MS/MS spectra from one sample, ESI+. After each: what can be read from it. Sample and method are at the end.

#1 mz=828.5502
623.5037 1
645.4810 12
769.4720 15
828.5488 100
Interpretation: Likely formula C46H80NO8P ([M+Na]+, ion C46H80NNaO8P+). tR 6.3 min.
Annotated peaks: 828.5488 = C46H80NNaO8P+ precursor; 769.4720 = C43H71NaO8P+ (loss of C3H9N)

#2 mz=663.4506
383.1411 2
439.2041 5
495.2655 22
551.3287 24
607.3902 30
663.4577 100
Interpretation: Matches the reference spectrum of Tris(2,4-di-tert-butylphenyl)phosphate. Formula C42H63O4P, ion [M+H]+, structure CC(C)(C)c1ccc(OP(=O)(Oc2ccc(C(C)(C)C)cc2C(C)(C)C)Oc2ccc(C(C)(C)C)cc2C(C)(C)C)c(C(C)(C)C)c1. Regioisomers cannot be ruled out by MS2. tR 7.4 min.
Annotated peaks: 663.4577 = C42H64O4P+ precursor; 607.3902 = C38H56O4P+ (loss of C4H8); 551.3287 = C34H48O4P+; 495.2655 = C30H40O4P+; 439.2041 = C26H32O4P+; 383.1411 = C22H24O4P+

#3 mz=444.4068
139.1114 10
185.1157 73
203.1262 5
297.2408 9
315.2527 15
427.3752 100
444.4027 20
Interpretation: Likely formula C26H50O4 ([M+NH4]+, ion C26H54NO4+). tR 5.5 min.
Structure candidates for C26H50O4 [M+NH4]+, most likely first: Dioctyl sebacate, CCCCCCCCOC(=O)CCCCCCCCC(=O)OCCCCCCCC: 30%; bis (2ethylhexyl) sebacate, CCCCC(CC)COC(=O)CCCCCCCCC(=O)OCC(CC)CCCC: 9%; bis(6-methylheptyl) decanedioate, CC(C)CCCCCOC(=O)CCCCCCCCC(=O)OCCCCCC(C)C: 7%; other: 54%
Annotated peaks: 444.4027 = C26H54NO4+ precursor; 427.3752 = C26H51O4+ (loss of NH3); 315.2527 = C18H35O4+; 203.1262 = C10H19O4+; 185.1157 = C10H17O3+; 139.1114 = C9H15O+

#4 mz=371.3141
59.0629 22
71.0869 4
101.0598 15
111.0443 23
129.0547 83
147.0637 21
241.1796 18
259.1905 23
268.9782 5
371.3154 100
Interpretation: C22H42O4, [M+H]+: Di(2-ethylhexyl) adipate or an isomer (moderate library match). CCCCC(CC)COC(=O)CCCCC(=O)OCC(CC)CCCC. tR 3.6 min.
Annotated peaks: 371.3154 = C22H43O4+ precursor; 259.1905 = C14H27O4+; 241.1796 = C14H25O3+; 147.0637 = C6H11O4+; 129.0547 = C6H9O3+; 111.0443 = C6H7O2+; 101.0598 = C5H9O2+; 71.0869 = C5H11+

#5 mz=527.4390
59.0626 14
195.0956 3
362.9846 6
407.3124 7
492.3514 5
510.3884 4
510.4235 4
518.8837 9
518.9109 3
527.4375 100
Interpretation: No confident match or formula. tR 6.2 min.

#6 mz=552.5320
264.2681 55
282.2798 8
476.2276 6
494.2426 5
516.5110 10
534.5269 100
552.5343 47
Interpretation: [M+H]+ of Cer 18:1;O2/17:0, C35H69NO3 (rule-based lipid annotation). tR 7.2 min.
Annotated peaks: 552.5343 = C35H70NO3+ precursor; 534.5269 = C35H68NO2+ (loss of H2O); 516.5110 = C35H66NO+ (loss of 2 H2O); 282.2798 = C18H36NO+; 264.2681 = C18H34N+

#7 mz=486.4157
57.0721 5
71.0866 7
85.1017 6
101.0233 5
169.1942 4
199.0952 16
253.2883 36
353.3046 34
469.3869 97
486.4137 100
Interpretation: Likely formula C28H52O5 ([M+NH4]+, ion C28H56NO5+). tR 5.8 min.
Annotated peaks: 486.4137 = C28H56NO5+ precursor; 469.3869 = C28H53O5+ (loss of NH3); 353.3046 = C22H41O3+; 253.2883 = C18H37+; 199.0952 = C10H15O4+; 169.1942 = C12H25+; 101.0233 = C4H5O3+; 85.1017 = C6H13+; 71.0866 = C5H11+

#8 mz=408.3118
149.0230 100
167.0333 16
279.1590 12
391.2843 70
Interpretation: Likely formula C24H38O4 ([M+NH4]+, ion C24H42NO4+). tR 3.6 min.
Structure candidates for C24H38O4 [M+NH4]+, most likely first: Bis(2-ethylhexyl) terephthalate, CCCCC(CC)COC(=O)c1ccc(C(=O)OCC(CC)CCCC)cc1: 30%; bis(2-ethylhexyl) benzene-1,3-dicarboxylate, CCCCC(CC)COC(=O)c1cccc(C(=O)OCC(CC)CCCC)c1: 5%; other: 65%
Annotated peaks: 391.2843 = C24H39O4+ (loss of NH3); 279.1590 = C16H23O4+; 167.0333 = C8H7O4+; 149.0230 = C8H5O3+

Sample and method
Sample origin: Mus musculus
This injection: method: positive mode; material: tibialis anterior skeletal muscle; genotype: wild type
Dataset: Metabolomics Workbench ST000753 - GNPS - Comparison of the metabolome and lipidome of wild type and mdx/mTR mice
Tags: Metabolomics Workbench, ST000753, MS analysis
